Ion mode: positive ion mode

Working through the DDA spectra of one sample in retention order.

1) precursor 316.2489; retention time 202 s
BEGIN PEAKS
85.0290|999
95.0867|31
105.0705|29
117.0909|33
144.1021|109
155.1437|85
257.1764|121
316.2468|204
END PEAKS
acylcarnitine; CAR 10:0; C17H33NO4; [M+H]+. The spectrum gives chain length, not branching or attachment site.
Assigned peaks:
- 316.2468 precursor
- 155.1437 C10H19O+
- 144.1021 C7H14NO2+
- 85.0290 C4H5O2+

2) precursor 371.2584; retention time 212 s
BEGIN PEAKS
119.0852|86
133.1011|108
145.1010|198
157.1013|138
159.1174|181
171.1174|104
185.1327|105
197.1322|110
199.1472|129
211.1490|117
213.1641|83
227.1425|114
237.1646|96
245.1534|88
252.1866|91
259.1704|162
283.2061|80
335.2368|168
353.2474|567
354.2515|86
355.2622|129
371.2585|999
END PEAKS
Composition C24H35O3+; not identified further. Likely class: Steroids and steroid derivatives. Confidence 1.00.
Assigned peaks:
- 371.2585 precursor
- 353.2474 C24H33O2+ loss of H2O
- 335.2368 C24H31O+ loss of 2 H2O
- 283.2061 C20H27O+ loss of C4H8O2
- 259.1704 C17H23O2+
- 252.1866 C19H24+•
- 245.1534 C16H21O2+
- 237.1646 C18H21+
- 227.1425 C16H19O+
- 213.1641 C16H21+
- 211.1490 C16H19+
- 197.1322 C15H17+
- 185.1327 C14H17+
- 171.1174 C13H15+
- 159.1174 C12H15+
- 157.1013 C12H13+
- 145.1010 C11H13+
- 133.1011 C10H13+
- 119.0852 C9H11+

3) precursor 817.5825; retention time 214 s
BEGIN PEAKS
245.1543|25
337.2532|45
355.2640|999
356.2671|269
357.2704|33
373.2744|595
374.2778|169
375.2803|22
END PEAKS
Composition C48H81O10+; not identified further. Confidence 1.00.
Structure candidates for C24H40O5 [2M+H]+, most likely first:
- 0.30 cholic acid, CC(CCC(=O)O)C1CCC2C3C(O)CC4CC(O)CCC4(C)C3CC(O)C12C
- 0.70 something else
Assigned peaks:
- 373.2744 C24H37O3+
- 355.2640 C24H35O2+
- 337.2532 C24H33O+

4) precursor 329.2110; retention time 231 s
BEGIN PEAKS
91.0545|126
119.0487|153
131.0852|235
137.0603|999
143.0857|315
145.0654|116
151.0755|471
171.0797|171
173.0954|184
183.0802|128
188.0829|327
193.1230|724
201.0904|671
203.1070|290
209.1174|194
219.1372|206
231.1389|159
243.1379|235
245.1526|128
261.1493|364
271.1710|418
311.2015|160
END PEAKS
Likely formula C21H28O3 ([M+H]+, ion C21H29O3+). Confidence 0.92.
Structure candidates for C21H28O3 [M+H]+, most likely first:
- 0.30 CCCCCc1cc(O)c2c(c1)OC(C)(C)C1CC=C(C=O)CC21
- 0.07 C=C(C=O)C1CCC(C)=CC1c1c(O)cc(CCCCC)cc1O
- 0.06 C=C(C)C1CCC(C=O)=CC1c1c(O)cc(CCCCC)cc1O
- 0.57 something else
Assigned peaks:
- 311.2015 C21H27O2+ loss of H2O
- 261.1493 C16H21O3+ loss of C5H8
- 243.1379 C16H19O2+ loss of C5H10O
- 231.1389 C15H19O2+ loss of C6H10O
- 219.1372 C14H19O2+
- 209.1174 C12H17O3+
- 203.1070 C13H15O2+
- 201.0904 C13H13O2+
- 193.1230 C12H17O2+
- 188.0829 C12H12O2+•
- 183.0802 C13H11O+
- 173.0954 C12H13O+
- 171.0797 C12H11O+
- 151.0755 C9H11O2+
- 145.0654 C10H9O+
- 143.0857 C11H11+
- 137.0603 C8H9O2+
- 131.0852 C10H11+
- 119.0487 C8H7O+
- 91.0545 C7H7+

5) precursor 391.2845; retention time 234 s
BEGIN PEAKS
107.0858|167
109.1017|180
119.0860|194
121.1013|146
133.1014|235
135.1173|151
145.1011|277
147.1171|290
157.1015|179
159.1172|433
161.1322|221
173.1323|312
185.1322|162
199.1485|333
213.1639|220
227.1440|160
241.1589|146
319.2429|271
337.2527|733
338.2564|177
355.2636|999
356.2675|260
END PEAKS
Composition C24H39O4+; not identified further. May be an in-source fragment. Confidence 1.00.
Assigned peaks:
- 355.2636 C24H35O2+ loss of 2 H2O
- 337.2527 C24H33O+ loss of 3 H2O
- 319.2429 C24H31+ loss of H8O4
- 213.1639 C16H21+
- 199.1485 C15H19+
- 185.1322 C14H17+
- 173.1323 C13H17+
- 161.1322 C12H17+
- 159.1172 C12H15+
- 157.1015 C12H13+
- 147.1171 C11H15+
- 145.1011 C11H13+
- 135.1173 C10H15+
- 133.1014 C10H13+
- 121.1013 C9H13+
- 119.0860 C9H11+
- 109.1017 C8H13+
- 107.0858 C8H11+

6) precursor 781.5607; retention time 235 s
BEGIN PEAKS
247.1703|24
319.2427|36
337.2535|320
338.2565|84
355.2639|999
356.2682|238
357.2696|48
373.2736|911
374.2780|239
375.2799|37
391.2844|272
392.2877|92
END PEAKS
Composition C48H77O8+; not identified further. Confidence 1.00.
Assigned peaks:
- 391.2844 C24H39O4+
- 373.2736 C24H37O3+
- 355.2639 C24H35O2+
- 337.2535 C24H33O+

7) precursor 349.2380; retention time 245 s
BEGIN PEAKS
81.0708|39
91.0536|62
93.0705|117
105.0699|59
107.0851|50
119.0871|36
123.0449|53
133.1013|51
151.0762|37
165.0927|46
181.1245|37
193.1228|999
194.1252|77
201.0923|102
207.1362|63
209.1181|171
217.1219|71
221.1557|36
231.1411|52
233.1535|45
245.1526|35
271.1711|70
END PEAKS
Likely formula C21H32O4 ([M+H]+, ion C21H33O4+). Confidence 0.90.
Structure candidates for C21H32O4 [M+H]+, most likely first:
- 0.11 Cannabiripsol, CCCCCc1cc(O)c2c(c1)OC(C)(C)C1CCC(C)(O)C(O)C21
- 0.05 CCCCCc1cc(O)c(C2C=C(C)C(O)CC2C(C)(C)O)c(O)c1
- 0.04 C=C(CCO)C1CCC(O)CC1c1c(O)cc(CCCCC)cc1O
- 0.80 something else
Assigned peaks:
- 233.1535 C15H21O2+
- 217.1219 C14H17O2+
- 209.1181 C12H17O3+
- 193.1228 C12H17O2+
- 133.1013 C10H13+
- 123.0449 C7H7O2+
- 107.0851 C8H11+
- 105.0699 C8H9+
- 93.0705 C7H9+
- 91.0536 C7H7+

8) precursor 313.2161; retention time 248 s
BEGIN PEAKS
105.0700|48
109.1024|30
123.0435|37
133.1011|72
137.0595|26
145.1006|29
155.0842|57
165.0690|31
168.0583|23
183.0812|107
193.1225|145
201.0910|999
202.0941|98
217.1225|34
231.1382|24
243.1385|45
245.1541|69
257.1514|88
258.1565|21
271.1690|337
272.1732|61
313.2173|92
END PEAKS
Composition C21H29O2+; not identified further. Confidence 1.00.
Structure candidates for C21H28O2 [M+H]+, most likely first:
- 0.13 7,8-Dihydrocannabinol, CCCCCc1cc(O)c2c(c1)OC(C)(C)C1=C2C=C(C)CC1
- 0.87 something else
Assigned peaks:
- 313.2173 precursor
- 271.1690 C18H23O2+ loss of C3H6
- 245.1541 C16H21O2+ loss of C5H8
- 243.1385 C16H19O2+ loss of C5H10
- 201.0910 C13H13O2+
- 193.1225 C12H17O2+
- 183.0812 C13H11O+
- 133.1011 C10H13+
- 105.0700 C8H9+
